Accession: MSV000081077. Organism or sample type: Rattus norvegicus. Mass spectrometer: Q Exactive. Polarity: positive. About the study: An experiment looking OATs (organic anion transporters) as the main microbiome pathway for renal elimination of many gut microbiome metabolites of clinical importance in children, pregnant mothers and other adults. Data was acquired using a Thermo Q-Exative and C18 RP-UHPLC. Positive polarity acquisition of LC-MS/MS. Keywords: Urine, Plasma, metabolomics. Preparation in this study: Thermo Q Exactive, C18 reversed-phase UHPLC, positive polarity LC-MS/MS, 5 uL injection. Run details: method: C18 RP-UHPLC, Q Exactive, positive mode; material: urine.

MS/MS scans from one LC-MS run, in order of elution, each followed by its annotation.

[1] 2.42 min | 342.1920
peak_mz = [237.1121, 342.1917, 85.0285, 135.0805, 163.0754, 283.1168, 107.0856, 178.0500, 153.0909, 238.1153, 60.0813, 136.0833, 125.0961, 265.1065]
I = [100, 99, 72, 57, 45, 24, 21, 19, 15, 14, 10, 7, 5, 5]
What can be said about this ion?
CAR 10:3;O2, C17H27NO6, [M+H]+; acylcarnitine by its class-specific fragments.
Peaks:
  342.1917 precursor
  283.1168 C14H19O6+ (loss of C3H9N)
  265.1065 C14H17O5+ (loss of C3H11NO)
  237.1121 C13H17O4+
  178.0500 C9H8NO3+
  163.0754 C10H11O2+
  153.0909 C9H13O2+
  135.0805 C9H11O+
  125.0961 C8H13O+
  107.0856 C8H11+
  85.0285 C4H5O2+
  60.0813 C3H10N+

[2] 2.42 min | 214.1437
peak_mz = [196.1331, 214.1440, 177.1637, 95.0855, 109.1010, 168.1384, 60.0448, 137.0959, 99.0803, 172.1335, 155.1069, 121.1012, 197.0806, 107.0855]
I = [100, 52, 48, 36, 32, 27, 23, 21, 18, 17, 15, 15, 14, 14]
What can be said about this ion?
Ion formula C11H20NO3+; adduct and structure open.
Peaks:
  214.1440 precursor
  196.1331 C11H18NO2+ (loss of H2O)
  172.1335 C9H18NO2+ (loss of C2H2O)
  168.1384 C10H18NO+ (loss of CH2O2)
  155.1069 C9H15O2+ (loss of C2H5NO)
  137.0959 C9H13O+ (loss of C2H7NO2)
  121.1012 C9H13+ (loss of C2H7NO3)
  109.1010 C8H13+
  107.0855 C8H11+
  99.0803 C6H11O+
  95.0855 C7H11+
  60.0448 C2H6NO+

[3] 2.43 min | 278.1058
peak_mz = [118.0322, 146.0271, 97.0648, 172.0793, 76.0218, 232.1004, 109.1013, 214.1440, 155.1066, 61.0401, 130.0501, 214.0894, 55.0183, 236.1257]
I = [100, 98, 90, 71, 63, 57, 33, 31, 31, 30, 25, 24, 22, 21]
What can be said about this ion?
Ion C11H20NO5S+, likely [M+H]+ of C11H19NO5S; structure open. Class: Carboxylic acids and derivatives.
Candidates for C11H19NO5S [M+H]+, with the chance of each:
  6-(2-acetamido-2-carboxyethyl)sulfanylhexanoic acid, CC(=O)NC(CSCCCCCC(=O)O)C(=O)O, p=12%
  CCCC(CC(=O)O)SCC(NC(C)=O)C(=O)O (in silico), p=12%
  none of these, p=76%
Peaks:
  232.1004 C10H18NO3S+ (loss of CH2O2)
  214.1440 C11H20NO3+ (loss of O2S)
  214.0894 C10H16NO2S+ (loss of CH2O2 + H2O)
  172.0793 C8H14NOS+
  155.1066 C9H15O2+
  146.0271 C5H8NO2S+
  130.0501 C5H8NO3+
  118.0322 C4H8NOS+
  109.1013 C8H13+
  97.0648 C6H9O+
  76.0218 C2H6NS+
  55.0183 C3H3O+

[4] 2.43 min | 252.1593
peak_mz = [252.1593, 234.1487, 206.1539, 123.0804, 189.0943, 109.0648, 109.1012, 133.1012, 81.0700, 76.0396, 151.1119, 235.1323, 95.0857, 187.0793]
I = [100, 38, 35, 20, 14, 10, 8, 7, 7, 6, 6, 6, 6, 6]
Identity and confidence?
Ion formula C14H22NO3+; adduct and structure open.
Peaks:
  252.1593 precursor
  235.1323 C14H19O3+ (loss of NH3)
  234.1487 C14H20NO2+ (loss of H2O)
  206.1539 C13H20NO+ (loss of CH2O2)
  151.1119 C10H15O+
  133.1012 C10H13+
  123.0804 C8H11O+
  109.1012 C8H13+
  109.0648 C7H9O+
  95.0857 C7H11+
  81.0700 C6H9+
  76.0396 C2H6NO2+

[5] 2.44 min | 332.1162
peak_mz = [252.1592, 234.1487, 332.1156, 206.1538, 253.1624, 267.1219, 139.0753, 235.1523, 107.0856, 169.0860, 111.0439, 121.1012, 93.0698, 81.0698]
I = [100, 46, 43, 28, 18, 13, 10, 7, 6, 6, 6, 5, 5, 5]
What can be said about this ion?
Ion formula probably C14H22NO6S+. This ion alone may not settle the call.
Peaks:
  332.1156 precursor
  267.1219 C14H19O5+ (loss of H3NOS)
  252.1592 C14H22NO3+ (loss of SO3)
  234.1487 C14H20NO2+ (loss of H2O4S)
  206.1538 C13H20NO+
  169.0860 C9H13O3+
  139.0753 C8H11O2+
  121.1012 C9H13+
  111.0439 C6H7O2+
  107.0856 C8H11+
  93.0698 C7H9+
  81.0698 C6H9+

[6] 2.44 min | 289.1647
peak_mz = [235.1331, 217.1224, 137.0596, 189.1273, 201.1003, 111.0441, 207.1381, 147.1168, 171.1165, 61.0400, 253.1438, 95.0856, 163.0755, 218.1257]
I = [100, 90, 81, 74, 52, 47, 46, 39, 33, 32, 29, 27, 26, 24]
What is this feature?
Ion C14H25O6+, likely [M+H]+ of C14H24O6; structure open.
Peaks:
  253.1438 C14H21O4+ (loss of 2 H2O)
  235.1331 C14H19O3+ (loss of 3 H2O)
  217.1224 C14H17O2+ (loss of H8O4)
  207.1381 C13H19O2+ (loss of CH6O4)
  189.1273 C13H17O+
  171.1165 C13H15+
  147.1168 C11H15+
  137.0596 C8H9O2+
  111.0441 C6H7O2+
  95.0856 C7H11+

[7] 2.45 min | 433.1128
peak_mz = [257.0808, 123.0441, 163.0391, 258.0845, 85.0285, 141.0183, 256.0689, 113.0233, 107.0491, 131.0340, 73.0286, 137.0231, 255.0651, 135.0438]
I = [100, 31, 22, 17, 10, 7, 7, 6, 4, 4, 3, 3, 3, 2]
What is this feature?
Ion formula C21H21O10+; adduct and structure open. Class: Isoflavonoids.
Peaks:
  257.0808 C15H13O4+
  163.0391 C9H7O3+
  141.0183 C6H5O4+
  123.0441 C7H7O2+
  113.0233 C5H5O3+
  107.0491 C7H7O+
  85.0285 C4H5O2+

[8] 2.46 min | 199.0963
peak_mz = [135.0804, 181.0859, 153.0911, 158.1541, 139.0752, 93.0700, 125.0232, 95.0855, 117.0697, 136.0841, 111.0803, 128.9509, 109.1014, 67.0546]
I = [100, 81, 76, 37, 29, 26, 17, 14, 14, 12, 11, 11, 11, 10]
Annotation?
Ion C10H15O4+, likely [M+H]+ of C10H14O4; structure open.
Peaks:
  181.0859 C10H13O3+ (loss of H2O)
  153.0911 C9H13O2+ (loss of CH2O2)
  139.0752 C8H11O2+ (loss of C2H4O2)
  135.0804 C9H11O+ (loss of CH2O2 + H2O)
  125.0232 C6H5O3+ (loss of C4H10O)
  117.0697 C9H9+ (loss of CH6O4)
  111.0803 C7H11O+ (loss of C3H4O3)
  109.1014 C8H13+ (loss of C2H2O4)
  95.0855 C7H11+
  93.0700 C7H9+
  67.0546 C5H7+

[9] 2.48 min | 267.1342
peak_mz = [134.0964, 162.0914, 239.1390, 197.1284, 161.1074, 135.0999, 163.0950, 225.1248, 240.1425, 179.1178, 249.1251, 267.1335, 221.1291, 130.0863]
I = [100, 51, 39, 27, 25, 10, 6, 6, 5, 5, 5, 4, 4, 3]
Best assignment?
Ion C13H19N2O4+, likely [M+H]+ of C13H18N2O4; structure open. Class: Carboxylic acids and derivatives.
Candidates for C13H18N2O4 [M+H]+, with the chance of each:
  CC(=O)NC(CCCCn1cccc1C=O)C(=O)O (in silico), p=19%
  none of these, p=81%
Peaks:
  267.1335 precursor
  239.1390 C12H19N2O3+ (loss of CO)
  197.1284 C10H17N2O2+ (loss of C3H2O2)
  179.1178 C10H15N2O+ (loss of C3H4O3)
  162.0914 C10H12NO+
  161.1074 C10H13N2+
  134.0964 C9H12N+

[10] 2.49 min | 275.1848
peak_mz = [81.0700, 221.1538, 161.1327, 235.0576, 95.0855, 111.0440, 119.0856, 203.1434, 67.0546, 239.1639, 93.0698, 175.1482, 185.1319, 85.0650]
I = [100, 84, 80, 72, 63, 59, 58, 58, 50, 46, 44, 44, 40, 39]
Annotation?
Ion C14H27O5+, likely [M+H]+ of C14H26O5; structure open.
Peaks:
  239.1639 C14H23O3+ (loss of 2 H2O)
  221.1538 C14H21O2+ (loss of 3 H2O)
  203.1434 C14H19O+ (loss of H8O4)
  185.1319 C14H17+ (loss of H10O5)
  175.1482 C13H19+
  161.1327 C12H17+
  119.0856 C9H11+
  111.0440 C6H7O2+
  95.0855 C7H11+
  93.0698 C7H9+
  85.0650 C5H9O+
  81.0700 C6H9+
  67.0546 C5H7+

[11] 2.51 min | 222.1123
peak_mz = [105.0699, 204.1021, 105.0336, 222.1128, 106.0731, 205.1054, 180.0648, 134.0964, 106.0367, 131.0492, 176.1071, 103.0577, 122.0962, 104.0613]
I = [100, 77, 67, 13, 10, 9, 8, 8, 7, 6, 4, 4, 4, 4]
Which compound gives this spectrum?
Ion C12H16NO3+, likely [M+H]+ of C12H15NO3; structure open.
Peaks:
  222.1128 precursor
  204.1021 C12H14NO2+ (loss of H2O)
  180.0648 C9H10NO3+ (loss of C3H6)
  176.1071 C11H14NO+ (loss of CH2O2)
  134.0964 C9H12N+ (loss of C3H4O3)
  131.0492 C9H7O+ (loss of C3H9NO2)
  105.0699 C8H9+
  105.0336 C7H5O+

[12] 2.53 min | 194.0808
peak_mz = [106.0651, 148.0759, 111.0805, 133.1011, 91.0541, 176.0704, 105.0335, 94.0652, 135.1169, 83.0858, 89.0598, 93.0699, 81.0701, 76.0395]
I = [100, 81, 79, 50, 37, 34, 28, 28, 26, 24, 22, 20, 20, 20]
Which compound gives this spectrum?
Ion C10H12NO3+, likely [M+H]+ of C10H11NO3; structure open.
Candidates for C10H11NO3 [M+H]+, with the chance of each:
  4-Anilino-4-oxobutanoic acid, O=C(O)CCC(=O)Nc1ccccc1, p=16%
  actarit, CC(=O)Nc1ccc(CC(=O)O)cc1, p=6%
  Phenylacetylglycine, O=C(O)CNC(=O)Cc1ccccc1, p=3%
  none of these, p=75%
Peaks:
  176.0704 C10H10NO2+ (loss of H2O)
  148.0759 C9H10NO+ (loss of CH2O2)
  111.0805 C7H11O+ (loss of C3HNO2)
  106.0651 C7H8N+ (loss of C3H4O3)
  105.0335 C7H5O+ (loss of C3H7NO2)
  94.0652 C6H8N+
  93.0699 C7H9+
  91.0541 C7H7+
  89.0598 C4H9O2+
  81.0701 C6H9+
  76.0395 C2H6NO2+

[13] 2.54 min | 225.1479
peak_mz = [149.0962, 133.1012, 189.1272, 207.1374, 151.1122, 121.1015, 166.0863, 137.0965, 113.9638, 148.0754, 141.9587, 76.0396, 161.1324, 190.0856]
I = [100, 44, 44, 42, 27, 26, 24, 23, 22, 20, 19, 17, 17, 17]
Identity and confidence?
Ion formula C13H21O3+; adduct and structure open.
Peaks:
  207.1374 C13H19O2+ (loss of H2O)
  189.1272 C13H17O+ (loss of 2 H2O)
  161.1324 C12H17+ (loss of CH2O2 + H2O)
  151.1122 C10H15O+ (loss of C3H6O2)
  149.0962 C10H13O+ (loss of C3H8O2)
  137.0965 C9H13O+ (loss of C4H8O2)
  133.1012 C10H13+ (loss of C3H8O3)
  121.1015 C9H13+

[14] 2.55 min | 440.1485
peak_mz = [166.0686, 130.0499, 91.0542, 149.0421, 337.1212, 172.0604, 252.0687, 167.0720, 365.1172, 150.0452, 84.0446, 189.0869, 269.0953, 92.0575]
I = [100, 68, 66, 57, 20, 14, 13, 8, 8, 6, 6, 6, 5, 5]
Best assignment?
Ion C19H26N3O7S+, likely [M+H]+ of C19H25N3O7S; structure open.
Candidates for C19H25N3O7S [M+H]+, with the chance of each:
  CC(=O)NC(CCC(=O)NC(CSCc1ccccc1)C(=O)NCC(=O)O)C(=O)O (in silico), p=22%
  none of these, p=78%
Peaks:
  365.1172 C17H21N2O5S+ (loss of C2H5NO2)
  337.1212 C16H21N2O4S+
  269.0953 C12H17N2O3S+
  252.0687 C12H14NO3S+
  189.0869 C7H13N2O4+
  172.0604 C7H10NO4+
  166.0686 C9H12NS+
  149.0421 C9H9S+
  130.0499 C5H8NO3+
  91.0542 C7H7+
  84.0446 C4H6NO+

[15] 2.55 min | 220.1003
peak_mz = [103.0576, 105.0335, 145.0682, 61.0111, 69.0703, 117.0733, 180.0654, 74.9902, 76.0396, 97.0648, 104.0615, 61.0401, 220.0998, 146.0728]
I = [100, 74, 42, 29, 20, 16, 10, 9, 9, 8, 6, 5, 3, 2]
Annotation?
Ion formula C9H18NO3S+; adduct and structure open. Class: Carboxylic acids and derivatives.
Peaks:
  220.0998 precursor
  145.0682 C7H13OS+ (loss of C2H5NO2)
  117.0733 C6H13S+
  105.0335 C7H5O+
  103.0576 C5H11S+
  97.0648 C6H9O+
  76.0396 C2H6NO2+
  74.9902 C2H3OS+
  69.0703 C5H9+
  61.0111 C2H5S+

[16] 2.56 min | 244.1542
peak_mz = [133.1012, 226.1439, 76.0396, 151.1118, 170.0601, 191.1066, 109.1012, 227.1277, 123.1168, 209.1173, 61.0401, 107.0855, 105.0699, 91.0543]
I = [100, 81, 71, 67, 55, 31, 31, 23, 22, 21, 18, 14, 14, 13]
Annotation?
Ion formula C12H22NO4+; adduct and structure open.
Peaks:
  227.1277 C12H19O4+ (loss of NH3)
  226.1439 C12H20NO3+ (loss of H2O)
  209.1173 C12H17O3+ (loss of H2O + NH3)
  191.1066 C12H15O2+ (loss of 2 H2O + NH3)
  151.1118 C10H15O+ (loss of C2H7NO3)
  133.1012 C10H13+
  123.1168 C9H15+
  109.1012 C8H13+
  107.0855 C8H11+
  105.0699 C8H9+
  91.0543 C7H7+
  76.0396 C2H6NO2+

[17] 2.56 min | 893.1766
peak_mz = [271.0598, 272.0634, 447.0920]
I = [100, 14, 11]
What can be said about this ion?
Ion formula C42H37O22+; adduct and structure open.
Candidates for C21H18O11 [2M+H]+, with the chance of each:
  apigenin-7-O-glucuronide, O=C(O)C1OC(Oc2cc(O)c3c(=O)cc(-c4ccc(O)cc4)oc3c2)C(O)C(O)C1O, p=30%
  baicalin, O=C(O)C1OC(Oc2cc3oc(-c4ccccc4)cc(=O)c3c(O)c2O)C(O)C(O)C1O, p=13%
  O=C(O)C1OC(Oc2cc(O)c3c(=O)c(-c4ccc(O)cc4)coc3c2)C(O)C(O)C1O, p=6%
  none of these, p=51%
Peaks:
  447.0920 C21H19O11+
  271.0598 C15H11O5+

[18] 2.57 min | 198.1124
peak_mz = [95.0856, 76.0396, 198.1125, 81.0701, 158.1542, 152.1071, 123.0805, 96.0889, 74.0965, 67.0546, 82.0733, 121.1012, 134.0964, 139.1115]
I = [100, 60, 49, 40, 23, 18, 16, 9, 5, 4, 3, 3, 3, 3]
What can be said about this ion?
Ion C10H16NO3+, likely [M+H]+ of C10H15NO3; structure open. Class: Carboxylic acids and derivatives.
Peaks:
  198.1125 precursor
  152.1071 C9H14NO+ (loss of CH2O2)
  123.0805 C8H11O+ (loss of C2H5NO2)
  95.0856 C7H11+
  81.0701 C6H9+
  76.0396 C2H6NO2+
  74.0965 C4H12N+
  67.0546 C5H7+

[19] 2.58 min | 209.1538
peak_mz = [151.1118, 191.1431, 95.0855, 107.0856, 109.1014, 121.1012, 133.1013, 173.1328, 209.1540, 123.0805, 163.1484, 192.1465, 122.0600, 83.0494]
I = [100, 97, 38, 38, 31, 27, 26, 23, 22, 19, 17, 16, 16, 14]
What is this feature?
Ion formula C13H21O2+; adduct and structure open.
Peaks:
  209.1540 precursor
  191.1431 C13H19O+ (loss of H2O)
  173.1328 C13H17+ (loss of 2 H2O)
  163.1484 C12H19+ (loss of CH2O2)
  151.1118 C10H15O+ (loss of C3H6O)
  133.1013 C10H13+ (loss of C3H8O2)
  123.0805 C8H11O+ (loss of C5H10O)
  121.1012 C9H13+ (loss of C4H8O2)
  109.1014 C8H13+
  107.0856 C8H11+
  95.0855 C7H11+
  83.0494 C5H7O+

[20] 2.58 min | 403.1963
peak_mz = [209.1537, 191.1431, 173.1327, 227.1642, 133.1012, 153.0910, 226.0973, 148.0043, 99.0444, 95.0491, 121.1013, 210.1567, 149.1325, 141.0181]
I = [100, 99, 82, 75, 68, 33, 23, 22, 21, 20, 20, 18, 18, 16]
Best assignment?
Ion C19H31O9+, likely [M+H]+ of C19H30O9; structure open.
Peaks:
  227.1642 C13H23O3+
  209.1537 C13H21O2+
  191.1431 C13H19O+
  173.1327 C13H17+
  153.0910 C9H13O2+
  149.1325 C11H17+
  141.0181 C6H5O4+
  133.1012 C10H13+
  121.1013 C9H13+
  99.0444 C5H7O2+
  95.0491 C6H7O+
